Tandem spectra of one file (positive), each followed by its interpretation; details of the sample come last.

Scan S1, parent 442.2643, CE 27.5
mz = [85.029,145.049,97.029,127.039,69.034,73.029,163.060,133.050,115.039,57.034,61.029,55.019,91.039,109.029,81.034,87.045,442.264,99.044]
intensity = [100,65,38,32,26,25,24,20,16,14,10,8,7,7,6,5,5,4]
ion = ["C4H5O2+","C6H9O4+","C5H5O2+","C6H7O3+","C4H5O+","C3H5O2+","C6H11O5+","C5H9O4+","C5H7O3+","C3H5O+","C2H5O2+","C3H3O+","C3H7O3+","C6H5O2+","C5H5O+","C4H7O2+","C19H40NO10+ precursor","C5H7O2+"]
Interpretation: Putatively 2-octoxy-6-[[(2S,3R,4S,5R)-3,4,5-trihydroxyoxan-2-yl]oxymethyl]oxane-3,4,5-triol (C19H36O10, [M+NH4]+): CCCCCCCCOC1OC(COC2OCC(O)C(O)C2O)C(O)C(O)C1O Stereochemistry is not determined. Belongs to Fatty Acyls.

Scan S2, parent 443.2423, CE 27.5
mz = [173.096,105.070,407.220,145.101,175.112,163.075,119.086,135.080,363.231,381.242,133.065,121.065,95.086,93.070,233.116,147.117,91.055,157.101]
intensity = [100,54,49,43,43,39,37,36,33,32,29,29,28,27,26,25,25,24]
ion = ["C12H13O+","C8H9+","C26H31O4+","C11H13+","C12H15O+","C10H11O2+","C9H11+","C9H11O+","C25H31O2+","C25H33O3+","C9H9O+","C8H9O+","C7H11+","C7H9+","","C11H15+","C7H7+","C12H13+"]
Interpretation: Composition C26H35O6+; not identified further.

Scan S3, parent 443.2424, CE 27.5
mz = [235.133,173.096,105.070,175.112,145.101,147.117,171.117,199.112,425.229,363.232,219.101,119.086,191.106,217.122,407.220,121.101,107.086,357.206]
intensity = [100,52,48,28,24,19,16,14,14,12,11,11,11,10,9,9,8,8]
ion = ["C14H19O3+","C12H13O+","C8H9+","C12H15O+","C11H13+","C11H15+","C13H15+","C14H15O+","","C25H31O2+","C13H15O3+","C9H11+","C12H15O2+","C14H17O2+","","C9H13+","C8H11+","C22H29O4+"]
Interpretation: Composition C26H35O6+; not identified further.

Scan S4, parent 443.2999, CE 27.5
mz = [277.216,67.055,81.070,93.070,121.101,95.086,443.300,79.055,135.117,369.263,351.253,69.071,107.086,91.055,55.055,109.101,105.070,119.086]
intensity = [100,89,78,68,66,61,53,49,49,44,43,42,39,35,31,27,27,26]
ion = ["C18H29O2+","C5H7+","C6H9+","C7H9+","C9H13+","C7H11+","C24H43O7+ precursor","C6H7+","C10H15+","C21H37O5+","C21H35O4+","C5H9+","C8H11+","C7H7+","C4H7+","C8H13+","C8H9+","C9H11+"]
Interpretation: Formula C24H42O7 ([M+H]+), rings plus double bonds: 4. No structure assigned.

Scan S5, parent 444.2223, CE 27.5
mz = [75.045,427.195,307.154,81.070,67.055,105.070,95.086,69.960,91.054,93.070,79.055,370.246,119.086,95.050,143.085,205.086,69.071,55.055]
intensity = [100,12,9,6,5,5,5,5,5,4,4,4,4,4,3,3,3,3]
ion = ["C3H7O2+","C21H31O9+","C17H23O5+","C6H9+","C5H7+","C8H9+","C7H11+","","C7H7+","C7H9+","C6H7+","","","","","","",""]
Interpretation: Tentative composition C21H34NO9+.

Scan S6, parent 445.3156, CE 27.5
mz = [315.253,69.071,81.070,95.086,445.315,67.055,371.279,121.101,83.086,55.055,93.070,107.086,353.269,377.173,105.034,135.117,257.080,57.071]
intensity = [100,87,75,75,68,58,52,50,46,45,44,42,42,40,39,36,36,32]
ion = ["C18H35O4+","C5H9+","C6H9+","C7H11+","C24H45O7+ precursor","C5H7+","C21H39O5+","C9H13+","C6H11+","C4H7+","C7H9+","C8H11+","C21H37O4+","","C7H5O+","C10H15+","","C4H9+"]
Interpretation: Tentative composition C24H45O7+.

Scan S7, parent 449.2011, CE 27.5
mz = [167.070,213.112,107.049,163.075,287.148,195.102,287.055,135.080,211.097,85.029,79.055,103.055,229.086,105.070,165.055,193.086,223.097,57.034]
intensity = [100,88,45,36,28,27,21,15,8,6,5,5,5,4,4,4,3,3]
ion = ["C9H11O3+","C11H17O4+","C7H7O+","C10H11O2+","C14H23O6+","C11H15O3+","","C9H11O+","C11H15O4+","C4H5O2+","C6H7+","C8H7+","C14H13O3+","C8H9+","","","",""]
Interpretation: Likely formula C20H32O11 ([M+H]+, ion C20H33O11+).

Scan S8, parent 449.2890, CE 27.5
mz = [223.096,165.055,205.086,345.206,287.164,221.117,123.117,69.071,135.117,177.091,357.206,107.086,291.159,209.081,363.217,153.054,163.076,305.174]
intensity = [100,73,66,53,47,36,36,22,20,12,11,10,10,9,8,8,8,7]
ion = ["C12H15O4+","C9H9O3+","C12H13O3+","C21H29O4+","C18H23O3+","C13H17O3+","C9H15+","C5H9+","C10H15+","C11H13O2+","","C8H11+","C17H23O4+","C11H13O4+","C21H31O5+","C8H9O3+","C10H11O2+",""]
Interpretation: Composition C26H41O6+; not identified further.

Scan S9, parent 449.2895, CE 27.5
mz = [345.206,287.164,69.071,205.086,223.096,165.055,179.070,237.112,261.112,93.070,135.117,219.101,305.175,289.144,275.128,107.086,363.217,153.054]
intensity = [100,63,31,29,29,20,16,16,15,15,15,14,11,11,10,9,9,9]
ion = ["C21H29O4+","C18H23O3+","C5H9+","C12H13O3+","C12H15O4+","C9H9O3+","C10H11O3+","C13H17O4+","C15H17O4+","C7H9+","C10H15+","C13H15O3+","C18H25O4+","C17H21O4+","C16H19O4+","C8H11+","C21H31O5+","C8H9O3+"]
Interpretation: Composition C26H41O6+; not identified further.

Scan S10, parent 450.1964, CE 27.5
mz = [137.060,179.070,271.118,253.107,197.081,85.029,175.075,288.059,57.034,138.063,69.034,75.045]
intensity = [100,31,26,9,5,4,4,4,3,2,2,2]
ion = ["C8H9O2+","C10H11O3+","C13H19O6+","C13H17O5+","C10H13O4+","C4H5O2+","C11H11O2+","","","","",""]
Interpretation: Likely formula C19H28O11 ([M+NH4]+, ion C19H32NO11+).

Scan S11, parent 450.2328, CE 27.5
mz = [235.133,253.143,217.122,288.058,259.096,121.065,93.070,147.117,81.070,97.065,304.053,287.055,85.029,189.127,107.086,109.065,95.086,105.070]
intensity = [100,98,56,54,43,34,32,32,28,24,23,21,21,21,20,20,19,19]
ion = ["C14H19O3+","C14H21O4+","C14H17O2+","","","C8H9O+","C7H9+","C11H15+","C6H9+","C6H9O+","","","C4H5O2+","C13H17O+","C8H11+","C7H9O+","C7H11+","C8H9+"]
Interpretation: Likely formula C20H32O10 ([M+NH4]+, ion C20H36NO10+).

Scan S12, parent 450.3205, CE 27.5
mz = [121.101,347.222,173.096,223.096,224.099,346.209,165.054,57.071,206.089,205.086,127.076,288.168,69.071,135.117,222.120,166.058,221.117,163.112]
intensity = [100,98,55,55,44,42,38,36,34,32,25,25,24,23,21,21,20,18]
ion = ["C9H13+","C21H31O4+","C12H13O+","C12H15O4+","","","C9H9O3+","C4H9+","","C12H13O3+","C7H11O2+","","C5H9+","C10H15+","","","C13H17O3+","C11H15O+"]
Interpretation: Composition C26H44NO5+; not identified further.

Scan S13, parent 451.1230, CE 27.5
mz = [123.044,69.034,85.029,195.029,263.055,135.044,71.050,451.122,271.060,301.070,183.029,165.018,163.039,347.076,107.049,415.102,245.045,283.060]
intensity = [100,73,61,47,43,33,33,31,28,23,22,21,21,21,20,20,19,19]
ion = ["C7H7O2+","C4H5O+","C4H5O2+","C9H7O5+","C13H11O6+","C8H7O2+","C4H7O+","C21H23O11+ precursor","C15H11O5+","","C8H7O5+","C8H5O4+","","","","","C13H9O5+","C16H11O5+"]
Interpretation: Formula C21H22O11, ion [M+H]+. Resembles Astilbin (CC1OC(OC2C(=O)c3c(O)cc(O)cc3OC2c2ccc(O)c(O)c2)C(O)C(O)C1O) but not peak for peak; possibly an isomer. (Flavonoids).

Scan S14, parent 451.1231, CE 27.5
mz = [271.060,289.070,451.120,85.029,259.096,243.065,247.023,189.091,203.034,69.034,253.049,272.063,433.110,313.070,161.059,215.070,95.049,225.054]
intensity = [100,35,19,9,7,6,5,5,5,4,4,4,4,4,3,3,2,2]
ion = ["C15H11O5+","C15H13O6+","C21H23O11+ precursor","C4H5O2+","C15H15O4+","C14H11O4+","C12H7O6+","C12H13O2+","C11H7O4+","C4H5O+","C15H9O4+","","","","","","",""]
Interpretation: Likely formula C21H22O11 ([M+H]+, ion C21H23O11+).

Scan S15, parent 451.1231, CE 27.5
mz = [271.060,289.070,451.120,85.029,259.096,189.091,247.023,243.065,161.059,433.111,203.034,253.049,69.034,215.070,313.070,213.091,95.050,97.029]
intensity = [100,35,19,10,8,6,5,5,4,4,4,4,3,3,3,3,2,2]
ion = ["C15H11O5+","C15H13O6+","C21H23O11+ precursor","C4H5O2+","C15H15O4+","C12H13O2+","C12H7O6+","C14H11O4+","C10H9O2+","","C11H7O4+","","","","","","",""]
Interpretation: Likely formula C21H22O11 ([M+H]+, ion C21H23O11+).

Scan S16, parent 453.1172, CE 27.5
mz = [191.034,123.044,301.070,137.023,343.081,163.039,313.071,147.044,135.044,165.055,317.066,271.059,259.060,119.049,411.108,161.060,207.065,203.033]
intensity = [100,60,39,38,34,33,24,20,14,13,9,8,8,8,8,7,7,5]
ion = ["C10H7O4+","C7H7O2+","C16H13O6+","C7H5O3+","C18H15O7+","C9H7O3+","C17H13O6+","C9H7O2+","C8H7O2+","C9H9O3+","C16H13O7+","C15H11O5+","C14H11O5+","C8H7O+","C22H19O8+","C10H9O2+","C11H11O4+","C11H7O4+"]
Interpretation: Composition C24H21O9+; not identified further. Class: Flavonoids.

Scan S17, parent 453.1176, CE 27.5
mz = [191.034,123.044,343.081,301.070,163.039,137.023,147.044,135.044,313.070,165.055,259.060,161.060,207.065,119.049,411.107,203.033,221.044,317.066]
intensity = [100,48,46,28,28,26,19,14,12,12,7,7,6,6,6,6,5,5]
ion = ["C10H7O4+","C7H7O2+","C18H15O7+","C16H13O6+","C9H7O3+","C7H5O3+","C9H7O2+","C8H7O2+","C17H13O6+","C9H9O3+","C14H11O5+","C10H9O2+","C11H11O4+","C8H7O+","C22H19O8+","C11H7O4+","C11H9O5+","C16H13O7+"]
Interpretation: Composition C24H21O9+; not identified further. Class: Flavonoids.

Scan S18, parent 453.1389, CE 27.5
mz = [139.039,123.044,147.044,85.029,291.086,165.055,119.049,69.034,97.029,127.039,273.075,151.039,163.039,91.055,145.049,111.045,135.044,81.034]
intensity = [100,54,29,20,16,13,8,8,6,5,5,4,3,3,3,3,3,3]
ion = ["C7H7O3+","C7H7O2+","C9H7O2+","C4H5O2+","C15H15O6+","C9H9O3+","C8H7O+","C4H5O+","C5H5O2+","C6H7O3+","C15H13O5+","","","","","","",""]
Interpretation: Likely formula C21H24O11 ([M+H]+, ion C21H25O11+). Class: Flavonoids.
Structure candidates for C21H24O11 [M+H]+, most likely first: 0.50 Catechin 7-O-glucopyranoside, OCC1OC(Oc2cc(O)c3c(c2)OC(c2ccc(O)c(O)c2)C(O)C3)C(O)C(O)C1O | 0.17 Catechin-5-O-glucoside, OCC1OC(Oc2cc(O)cc3c2CC(O)C(c2ccc(O)c(O)c2)O3)C(O)C(O)C1O | 0.07 Catechin 4'-O-glucopyranoside, OCC1OC(Oc2ccc(C3Oc4cc(O)cc(O)c4CC3O)cc2O)C(O)C(O)C1O | 0.05 Catechin 3'-glucoside, OCC1OC(Oc2cc(C3Oc4cc(O)cc(O)c4CC3O)ccc2O)C(O)C(O)C1O | 0.21 none of these

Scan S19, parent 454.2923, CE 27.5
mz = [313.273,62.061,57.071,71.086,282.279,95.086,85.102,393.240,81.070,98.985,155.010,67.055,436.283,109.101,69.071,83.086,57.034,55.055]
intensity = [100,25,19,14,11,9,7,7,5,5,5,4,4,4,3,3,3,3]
ion = ["C19H37O3+","C2H8NO+","C4H9+","C5H11+","C18H36NO+","C7H11+","C6H13+","C19H38O6P+","C6H9+","H4O4P+","C3H8O5P+","C5H7+","C21H43NO6P+","","","","",""]
Interpretation: Lipid: LPE 16:0 (C21H44NO7P, [M+H]+).

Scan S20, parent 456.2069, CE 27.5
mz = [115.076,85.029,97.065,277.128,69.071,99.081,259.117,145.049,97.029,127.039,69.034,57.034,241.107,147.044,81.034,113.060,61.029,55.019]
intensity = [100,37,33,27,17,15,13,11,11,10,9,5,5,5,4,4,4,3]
ion = ["C6H11O2+","C4H5O2+","C6H9O+","C12H21O7+","C5H9+","C6H11O+","C12H19O6+","C6H9O4+","C5H5O2+","C6H7O3+","C4H5O+","C3H5O+","C12H17O5+","C9H7O2+","C5H5O+","C6H9O2+","",""]
Interpretation: Likely formula C18H30O12 ([M+NH4]+, ion C18H34NO12+).

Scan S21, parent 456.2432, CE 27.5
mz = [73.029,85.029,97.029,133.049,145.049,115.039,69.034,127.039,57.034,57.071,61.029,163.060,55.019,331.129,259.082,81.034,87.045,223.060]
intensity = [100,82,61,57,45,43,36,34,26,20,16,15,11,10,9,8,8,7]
ion = ["C3H5O2+","C4H5O2+","C5H5O2+","C5H9O4+","C6H9O4+","C5H7O3+","C4H5O+","C6H7O3+","C3H5O+","C4H9+","C2H5O2+","C6H11O5+","C3H3O+","","","C5H5O+","C4H7O2+","C11H11O5+"]
Interpretation: Likely formula C19H34O11 ([M+NH4]+, ion C19H38NO11+). Class: Fatty Acyls.
Structure candidates for C19H34O11 [M+NH4]+, most likely first: 0.21 CCCCCCCC(=O)OC1OC(COC2OCC(O)C(O)C2O)C(O)C(O)C1O (in silico) | 0.79 none of these

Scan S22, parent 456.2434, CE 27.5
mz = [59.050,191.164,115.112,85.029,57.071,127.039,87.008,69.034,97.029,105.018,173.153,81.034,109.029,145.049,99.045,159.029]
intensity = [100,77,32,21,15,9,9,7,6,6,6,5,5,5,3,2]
ion = ["C3H7O+","C10H23O3+","C7H15O+","C4H5O2+","C4H9+","C6H7O3+","C3H3O3+","C4H5O+","C5H5O2+","C3H5O4+","C10H21O2+","C5H5O+","C6H5O2+","C6H9O4+","",""]
Interpretation: Likely formula C19H34O11 ([M+NH4]+, ion C19H38NO11+). Class: Fatty Acyls.

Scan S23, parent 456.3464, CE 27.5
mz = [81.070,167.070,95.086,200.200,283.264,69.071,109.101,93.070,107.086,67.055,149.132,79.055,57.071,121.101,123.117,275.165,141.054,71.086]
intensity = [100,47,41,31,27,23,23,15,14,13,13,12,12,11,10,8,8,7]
ion = ["C6H9+","C9H11O3+","C7H11+","C12H26NO+","C18H35O2+","C5H9+","C8H13+","C7H9+","C8H11+","C5H7+","C11H17+","C6H7+","C4H9+","C9H13+","C9H15+","C17H23O3+","C7H9O3+","C5H11+"]
Interpretation: Composition C29H46NO3+; not identified further. Class: Prenol lipids.

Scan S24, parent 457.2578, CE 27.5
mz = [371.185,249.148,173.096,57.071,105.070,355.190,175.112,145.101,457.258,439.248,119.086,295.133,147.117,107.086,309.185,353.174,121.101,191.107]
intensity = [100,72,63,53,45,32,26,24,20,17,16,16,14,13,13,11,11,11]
ion = ["C22H27O5+","C15H21O3+","C12H13O+","C4H9+","C8H9+","C22H27O4+","C12H15O+","C11H13+","C27H37O6+ precursor","C27H35O5+","C9H11+","C19H19O3+","C11H15+","C8H11+","C21H25O2+","C22H25O4+","C9H13+","C12H15O2+"]
Interpretation: Composition C27H37O6+; not identified further.

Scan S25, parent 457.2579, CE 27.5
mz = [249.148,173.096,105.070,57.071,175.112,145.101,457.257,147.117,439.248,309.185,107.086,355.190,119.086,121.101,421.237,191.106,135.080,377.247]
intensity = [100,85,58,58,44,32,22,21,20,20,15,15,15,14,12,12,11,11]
ion = ["C15H21O3+","C12H13O+","C8H9+","C4H9+","C12H15O+","C11H13+","C27H37O6+ precursor","C11H15+","C27H35O5+","C21H25O2+","C8H11+","C22H27O4+","C9H11+","C9H13+","C27H33O4+","C12H15O2+","C9H11O+","C26H33O2+"]
Interpretation: Composition C27H37O6+; not identified further.

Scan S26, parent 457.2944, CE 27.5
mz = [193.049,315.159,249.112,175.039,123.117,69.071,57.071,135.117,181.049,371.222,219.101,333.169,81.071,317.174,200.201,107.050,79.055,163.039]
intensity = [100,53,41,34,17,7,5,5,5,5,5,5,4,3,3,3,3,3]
ion = ["C10H9O4+","C19H23O4+","C14H17O4+","C10H7O3+","C9H15+","C5H9+","C4H9+","C10H15+","C9H9O4+","C23H31O4+","C13H15O3+","C19H25O5+","","","","","",""]
Interpretation: Tentative composition C28H41O5+.

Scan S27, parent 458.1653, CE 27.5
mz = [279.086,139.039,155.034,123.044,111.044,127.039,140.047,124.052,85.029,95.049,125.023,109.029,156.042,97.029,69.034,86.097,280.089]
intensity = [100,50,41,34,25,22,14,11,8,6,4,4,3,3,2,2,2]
ion = ["C14H15O6+","C7H7O3+","C7H7O4+","C7H7O2+","C6H7O2+","C6H7O3+","C7H8O3+•","C7H8O2+•","C4H5O2+","C6H7O+","C6H5O3+","","","","","",""]
Interpretation: Composition C20H28NO11+; not identified further.

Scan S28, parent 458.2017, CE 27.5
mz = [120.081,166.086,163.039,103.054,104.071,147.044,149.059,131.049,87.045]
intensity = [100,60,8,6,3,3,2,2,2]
ion = ["C8H10N+","C9H12NO2+","C9H7O3+","C8H7+","","","","",""]
Interpretation: Tentative composition C21H32NO10+. Class: Carboxylic acids and derivatives.

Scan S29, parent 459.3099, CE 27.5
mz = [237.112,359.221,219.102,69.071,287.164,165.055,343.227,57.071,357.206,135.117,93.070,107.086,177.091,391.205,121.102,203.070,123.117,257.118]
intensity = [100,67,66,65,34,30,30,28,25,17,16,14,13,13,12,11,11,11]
ion = ["C13H17O4+","C22H31O4+","C13H15O3+","C5H9+","C18H23O3+","C9H9O3+","C22H31O3+","C4H9+","C22H29O4+","C10H15+","C7H9+","C8H11+","C11H13O2+","","C9H13+","C12H11O3+","C9H15+","C16H17O3+"]
Interpretation: Likely formula C28H42O5 ([M+H]+, ion C28H43O5+).
Structure candidates for C28H42O5 [M+H]+, most likely first: 0.29 C=C(C)C1CCC(C)(OC)C1CC1=C(O)C(C)(CC=C(C)C)C(=O)C(C(=O)C(C)CC)=C1O | 0.06 Petiolin L, CCC(C)C(=O)C1=C2OC(C(C)(O)CCC=C(C)C)CC2(CC=C(C)C)C(=O)C(C)(C)C1=O | 0.65 none of these

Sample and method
Source given for the study: Hypericum longistylum
Mass spectrometer: Q Exactive
Project: Reference metabolome of Hypericum longistylum, several tissues, redundant spectra removed
